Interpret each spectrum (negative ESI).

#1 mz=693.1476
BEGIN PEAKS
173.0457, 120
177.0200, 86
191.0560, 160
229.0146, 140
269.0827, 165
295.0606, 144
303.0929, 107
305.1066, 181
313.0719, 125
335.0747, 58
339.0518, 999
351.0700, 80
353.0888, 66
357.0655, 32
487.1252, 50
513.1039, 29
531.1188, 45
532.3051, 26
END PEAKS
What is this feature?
Likely formula C34H30O16 ([M-H]-, ion C34H29O16-). Retention time: 3.6 min. CE 30.
Peaks: 173.0457: C7H9O5-; 177.0200: C9H5O4-; 191.0560: C7H11O6-; 269.0827: C16H13O4-; 295.0606: C17H11O5-; 313.0719: C17H13O6-; 339.0518: C18H11O7-; 351.0700: C16H15O9-; 353.0888: C16H17O9-; 487.1252: C24H23O11-

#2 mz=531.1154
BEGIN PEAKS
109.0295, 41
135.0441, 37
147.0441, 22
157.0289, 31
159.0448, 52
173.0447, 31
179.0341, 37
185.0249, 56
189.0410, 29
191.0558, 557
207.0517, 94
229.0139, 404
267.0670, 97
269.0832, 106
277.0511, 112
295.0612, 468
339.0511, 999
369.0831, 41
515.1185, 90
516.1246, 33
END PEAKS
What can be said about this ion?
Ion formula C25H23O13-; adduct and structure open. Retention time: 3.8 min. CE 30.
Peaks: 109.0295: C6H5O2-; 159.0448: C10H7O2-; 191.0558: C7H11O6-; 207.0517: C7H11O7-; 267.0670: C16H11O4-; 277.0511: C17H9O4-; 295.0612: C17H11O5-; 339.0511: C18H11O7-; 369.0831: C16H17O10-

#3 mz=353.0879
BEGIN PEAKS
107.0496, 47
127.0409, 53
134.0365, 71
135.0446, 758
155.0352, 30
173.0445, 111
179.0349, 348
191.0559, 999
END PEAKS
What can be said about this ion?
Level 2: Chlorogenic Acid | C16H18O9 | [M-H]- | C(=Cc1ccc(O)c(O)c1)C(=O)OC1CC(O)(C(=O)O)CC(O)C1O The spectrum does not separate it from Cryptochlorogenic acid (O=C(C=Cc1ccc(O)c(O)c1)OC1C(O)CC(O)(C(=O)O)CC1O). Belongs to Organic oxygen compounds > Organooxygen compounds. Retention time: 3.8 min. CE 30.
Peaks: 107.0496: C7H7O-; 135.0446: C8H7O2-; 155.0352: C7H7O4-; 173.0445: C7H9O5-; 179.0349: C9H7O4-; 191.0559: C7H11O6-

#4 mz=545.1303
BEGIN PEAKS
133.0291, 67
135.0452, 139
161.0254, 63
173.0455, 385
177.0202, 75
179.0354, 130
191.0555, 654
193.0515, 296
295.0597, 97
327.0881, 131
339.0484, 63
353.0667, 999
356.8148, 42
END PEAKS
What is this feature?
Ion formula C26H25O13-; adduct and structure open. Retention time: 4.0 min. CE 30.
Peaks: 133.0291: C8H5O2-; 135.0452: C8H7O2-; 173.0455: C7H9O5-; 179.0354: C9H7O4-; 191.0555: C7H11O6-; 295.0597: C17H11O5-; 327.0881: C18H15O6-; 353.0667: C19H13O7-

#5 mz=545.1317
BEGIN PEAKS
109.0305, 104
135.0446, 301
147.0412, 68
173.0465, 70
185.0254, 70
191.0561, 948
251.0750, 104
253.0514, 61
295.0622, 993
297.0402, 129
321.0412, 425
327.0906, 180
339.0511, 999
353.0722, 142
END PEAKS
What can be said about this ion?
Likely formula C26H26O13 ([M-H]-, ion C26H25O13-). Retention time: 3.7 min. CE 30.
Peaks: 135.0446: C8H7O2-; 191.0561: C7H11O6-; 253.0514: C15H9O4-; 297.0402: C16H9O6-; 339.0511: C18H11O7-; 353.0722: C12H17O12-
Ranked candidates for C26H26O13 [M-H]-: COC(=O)C1c2cc(C=CC(=O)OC3CC(O)(C(=O)O)CC(O)C3O)cc(O)c2OC1c1ccc(O)c(O)c1, p=39%; none of these, p=61%

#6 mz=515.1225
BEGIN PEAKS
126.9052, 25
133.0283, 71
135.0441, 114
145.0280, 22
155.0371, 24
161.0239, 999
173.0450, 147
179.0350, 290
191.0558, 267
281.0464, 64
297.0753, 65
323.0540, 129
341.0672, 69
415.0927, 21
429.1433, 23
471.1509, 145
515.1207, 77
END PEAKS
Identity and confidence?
Ion formula C25H23O12-; adduct and structure open. Class: Organooxygen compounds. Possibly formed in the source. Retention time: 3.7 min. CE 30.
Peaks: 133.0283: C8H5O2-; 135.0441: C8H7O2-; 161.0239: C9H5O3-; 173.0450: C7H9O5-; 179.0350: C9H7O4-; 191.0558: C7H11O6-; 281.0464: C16H9O5-; 297.0753: C17H13O5-; 323.0540: C18H11O6-; 341.0672: C18H13O7-; 515.1207: C25H23O12- precursor

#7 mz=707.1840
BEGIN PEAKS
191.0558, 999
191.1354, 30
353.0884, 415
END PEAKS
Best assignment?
Ion formula C32H35O18-; adduct and structure open. Class: Organooxygen compounds. Retention time: 3.6 min. CE 30.
Peaks: 191.0558: C7H11O6-; 353.0884: C16H17O9-

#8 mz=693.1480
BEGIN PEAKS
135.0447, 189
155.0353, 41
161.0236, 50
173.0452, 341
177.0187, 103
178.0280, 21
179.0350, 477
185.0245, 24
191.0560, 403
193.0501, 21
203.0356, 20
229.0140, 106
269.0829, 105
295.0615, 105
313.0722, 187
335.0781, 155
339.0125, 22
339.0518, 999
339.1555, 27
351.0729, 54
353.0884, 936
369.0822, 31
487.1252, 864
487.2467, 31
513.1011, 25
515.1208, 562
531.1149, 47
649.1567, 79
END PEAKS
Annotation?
Ion formula C34H29O16-; adduct and structure open. Retention time: 4.0 min. CE 30.
Peaks: 135.0447: C8H7O2-; 155.0353: C7H7O4-; 161.0236: C9H5O3-; 173.0452: C7H9O5-; 177.0187: C9H5O4-; 179.0350: C9H7O4-; 191.0560: C7H11O6-; 295.0615: C17H11O5-; 313.0722: C17H13O6-; 335.0781: C16H15O8-; 339.0518: C18H11O7-; 351.0729: C16H15O9-; 353.0884: C16H17O9-; 487.1252: C24H23O11-; 515.1208: C25H23O12-; 531.1149: C25H23O13-; 649.1567: C33H29O14-

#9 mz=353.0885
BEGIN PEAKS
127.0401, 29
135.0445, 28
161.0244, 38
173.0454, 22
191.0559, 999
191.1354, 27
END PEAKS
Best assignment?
Ion formula C16H17O9-; adduct and structure open. Class: Organooxygen compounds. Possibly formed in the source. Retention time: 3.7 min. CE 30.
Peaks: 191.0559: C7H11O6-

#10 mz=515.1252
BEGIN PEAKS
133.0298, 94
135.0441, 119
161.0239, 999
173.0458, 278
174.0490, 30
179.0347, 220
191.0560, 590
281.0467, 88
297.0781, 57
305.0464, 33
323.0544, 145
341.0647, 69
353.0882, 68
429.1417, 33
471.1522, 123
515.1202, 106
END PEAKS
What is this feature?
The ion is best explained as C17H25F2N4O10S-. Retention time: 3.7 min. CE 30.
Peaks: 135.0441: C8H7O2-; 191.0560: C7H11O6-; 471.1522: C16H25F2N4O10-; 515.1202: C17H25F2N4O10S- precursor

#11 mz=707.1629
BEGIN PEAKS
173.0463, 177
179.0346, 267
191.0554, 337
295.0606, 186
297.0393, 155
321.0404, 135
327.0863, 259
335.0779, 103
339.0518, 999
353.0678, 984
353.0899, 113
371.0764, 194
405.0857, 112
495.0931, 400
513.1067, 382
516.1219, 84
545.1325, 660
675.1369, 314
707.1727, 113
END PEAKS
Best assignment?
Likely formula C35H32O16 ([M-H]-, ion C35H31O16-). Class: 2-arylbenzofuran flavonoids. Retention time: 3.9 min. CE 30.
Peaks: 179.0346: C9H7O4-; 191.0554: C7H11O6-; 295.0606: C17H11O5-; 297.0393: C16H9O6-; 327.0863: C18H15O6-; 335.0779: C16H15O8-; 339.0518: C18H11O7-; 353.0678: C19H13O7-; 371.0764: C19H15O8-; 495.0931: C25H19O11-; 675.1369: C34H27O15-

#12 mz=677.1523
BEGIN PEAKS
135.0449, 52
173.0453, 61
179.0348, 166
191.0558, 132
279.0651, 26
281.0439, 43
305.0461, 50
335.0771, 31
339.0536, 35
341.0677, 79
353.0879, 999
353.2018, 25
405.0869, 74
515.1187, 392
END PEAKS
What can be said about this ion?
Tentative: 3,4,5-tricaffeoylquinic acid (C34H30O15, [M-H]-), C(=CC(=O)OC1CC(O)(C(=O)O)CC(OC(=O)C=Cc2ccc(O)c(O)c2)C1OC(=O)C=Cc1ccc(O)c(O)c1)c1ccc(O)c(O)c1, or a close isomer. (Organic oxygen compounds > Organooxygen compounds). Retention time: 4.0 min. CE 30.
Peaks: 135.0449: C8H7O2-; 173.0453: C7H9O5-; 179.0348: C9H7O4-; 191.0558: C7H11O6-; 335.0771: C16H15O8-; 353.0879: C16H17O9-; 515.1187: C25H23O12-

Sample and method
Sample origin: Ipomoea batatas
Mass spectrometer: Shimadzu LCMS-9030
Strain: Jane
Extract: 80% methanol
Method: reversed-phase C18, negative mode, Shimadzu LCMS-9030 qTOF
Material: leaves
This injection: chromatography: Reversed phase; Shim pack Velox C18 (100 x 2.1 mm, 2.7 um); number: 4
Study: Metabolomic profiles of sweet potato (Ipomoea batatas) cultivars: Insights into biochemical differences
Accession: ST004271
